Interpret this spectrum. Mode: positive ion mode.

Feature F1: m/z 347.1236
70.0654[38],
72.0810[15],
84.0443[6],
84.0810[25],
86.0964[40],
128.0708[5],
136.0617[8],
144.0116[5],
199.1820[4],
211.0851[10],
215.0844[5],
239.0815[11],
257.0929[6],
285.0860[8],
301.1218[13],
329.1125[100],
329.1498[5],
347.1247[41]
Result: Formula C17H18N2O6 ([M+H]+), rings plus double bonds: 10. No structure assigned. tR 2.0 min.
Peak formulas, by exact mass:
- 70.0654 = C4H8N+
- 72.0810 = C4H10N+
- 84.0443 = C4H6NO+
- 84.0810 = C5H10N+
- 86.0964 = C5H12N+
- 128.0708 = C6H10NO2+
- 239.0815 = C14H11N2O2+ (loss of C3H8O4)
- 257.0929 = C14H13N2O3+ (loss of C3H6O3)
- 285.0860 = C15H13N2O4+ (loss of C2H6O2)
- 329.1125 = C17H17N2O5+ (loss of H2O)
- 347.1247 = C17H19N2O6+ precursor

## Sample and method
Source given for the study: C57BL/6N
MS platform: Q Exactive
Method: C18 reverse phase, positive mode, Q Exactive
Extract: methanol-water (1:1)
Time: pre sleep deprivation
Latitude and longitude as deposited: 42.06 N, 87.67 W
Material: control food
Dataset: ONR Primary - Stool
Keywords: sleep, GNPS, ONR, Stool, Metabolomics
